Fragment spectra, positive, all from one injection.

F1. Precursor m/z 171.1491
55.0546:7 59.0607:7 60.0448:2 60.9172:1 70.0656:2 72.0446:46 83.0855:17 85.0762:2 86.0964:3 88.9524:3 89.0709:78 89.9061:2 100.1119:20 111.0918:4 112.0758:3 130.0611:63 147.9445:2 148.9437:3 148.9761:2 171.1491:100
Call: C9H19N2O+; most likely C9H18N2O as [M+H]+. No structure assigned. RT 316 s.
Peak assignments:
- 55.0546 C4H7+
- 59.0607 C2H7N2+
- 72.0446 C3H6NO+
- 83.0855 C6H11+
- 89.0709 C3H9N2O+
- 100.1119 C6H14N+
- 111.0918 C6H11N2+
- 112.0758 C6H10NO+
- 171.1491 C9H19N2O+ (precursor)
Chance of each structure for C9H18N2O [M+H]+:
- 3-amino-N-cyclohexylpropanamide, NCCC(=O)NC1CCCCC1: 0.21
- 3-amino-N-(1-methylcyclopentyl)propanamide, CC1(NC(=O)CCN)CCCC1: 0.05
- 2-amino-N-cyclohexylpropanamide, CC(N)C(=O)NC1CCCCC1: 0.03
- 3-Cyclohexyl-1,1-dimethylurea, CN(C)C(=O)NC1CCCCC1: 0.03
- something else: 0.68

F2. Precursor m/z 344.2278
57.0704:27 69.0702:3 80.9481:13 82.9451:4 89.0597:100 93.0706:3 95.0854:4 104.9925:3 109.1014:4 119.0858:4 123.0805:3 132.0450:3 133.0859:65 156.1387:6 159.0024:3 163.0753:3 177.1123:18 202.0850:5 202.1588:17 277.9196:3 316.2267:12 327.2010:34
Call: Best structure, with high confidence: heptaethylene glycol, OCCOCCOCCOCCOCCOCCOCCO (C14H30O8, [M+NH4]+). Class: Organooxygen compounds. RT 316 s.
Peak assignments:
- 57.0704 C4H9+
- 89.0597 C4H9O2+
- 95.0854 C7H11+
- 133.0859 C6H13O3+
- 156.1387 C9H18NO+
- 177.1123 C8H17O4+
- 327.2010 C14H31O8+
Chance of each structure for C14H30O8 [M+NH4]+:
- heptaethylene glycol, OCCOCCOCCOCCOCCOCCOCCO: 0.90
- something else: 0.10

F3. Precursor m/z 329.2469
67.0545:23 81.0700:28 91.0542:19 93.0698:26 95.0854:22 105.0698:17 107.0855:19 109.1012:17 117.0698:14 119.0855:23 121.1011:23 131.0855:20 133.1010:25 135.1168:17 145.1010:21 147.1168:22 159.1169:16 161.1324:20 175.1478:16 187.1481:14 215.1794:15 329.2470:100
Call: Composition C22H33O2+; not identified further. Class: Fatty Acyls. RT 317 s.
Peak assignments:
- 67.0545 C5H7+
- 81.0700 C6H9+
- 91.0542 C7H7+
- 93.0698 C7H9+
- 95.0854 C7H11+
- 105.0698 C8H9+
- 107.0855 C8H11+
- 109.1012 C8H13+
- 117.0698 C9H9+
- 119.0855 C9H11+
- 121.1011 C9H13+
- 131.0855 C10H11+
- 133.1010 C10H13+
- 135.1168 C10H15+
- 145.1010 C11H13+
- 147.1168 C11H15+
- 159.1169 C12H15+
- 161.1324 C12H17+
- 175.1478 C13H19+
- 187.1481 C14H19+
- 215.1794 C16H23+
- 329.2470 C22H33O2+ (precursor)

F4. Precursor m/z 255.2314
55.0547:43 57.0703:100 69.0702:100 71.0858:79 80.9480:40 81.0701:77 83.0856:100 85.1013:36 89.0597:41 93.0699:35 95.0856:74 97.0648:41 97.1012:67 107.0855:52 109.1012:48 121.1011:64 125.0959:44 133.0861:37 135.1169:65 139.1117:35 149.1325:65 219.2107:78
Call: Composition C16H31O2+; not identified further. Class: Fatty Acyls. RT 317 s.
Peak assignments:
- 55.0547 C4H7+
- 57.0703 C4H9+
- 69.0702 C5H9+
- 71.0858 C5H11+
- 81.0701 C6H9+
- 83.0856 C6H11+
- 85.1013 C6H13+
- 93.0699 C7H9+
- 95.0856 C7H11+
- 97.0648 C6H9O+
- 97.1012 C7H13+
- 107.0855 C8H11+
- 109.1012 C8H13+
- 121.1011 C9H13+
- 125.0959 C8H13O+
- 135.1169 C10H15+
- 139.1117 C9H15O+
- 219.2107 C16H27+

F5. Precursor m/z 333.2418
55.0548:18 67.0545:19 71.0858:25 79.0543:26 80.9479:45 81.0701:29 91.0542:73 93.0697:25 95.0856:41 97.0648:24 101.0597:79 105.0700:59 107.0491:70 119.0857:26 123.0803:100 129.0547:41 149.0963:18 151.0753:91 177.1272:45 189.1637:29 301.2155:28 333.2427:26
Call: Composition C21H33O3+; not identified further. RT 318 s.
Peak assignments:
- 55.0548 C4H7+
- 67.0545 C5H7+
- 71.0858 C5H11+
- 79.0543 C6H7+
- 81.0701 C6H9+
- 91.0542 C7H7+
- 93.0697 C7H9+
- 95.0856 C7H11+
- 97.0648 C6H9O+
- 101.0597 C5H9O2+
- 105.0700 C8H9+
- 107.0491 C7H7O+
- 119.0857 C9H11+
- 123.0803 C8H11O+
- 129.0547 C6H9O3+
- 149.0963 C10H13O+
- 151.0753 C9H11O2+
- 177.1272 C12H17O+
- 189.1637 C14H21+
- 301.2155 C20H29O2+
- 333.2427 C21H33O3+ (precursor)

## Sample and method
Source given for the study: environmental samples
Instrument: Q Exactive
Preparation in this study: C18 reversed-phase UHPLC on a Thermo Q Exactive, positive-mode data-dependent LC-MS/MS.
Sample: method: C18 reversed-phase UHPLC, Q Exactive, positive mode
Study: EMP 500 Metabolomics
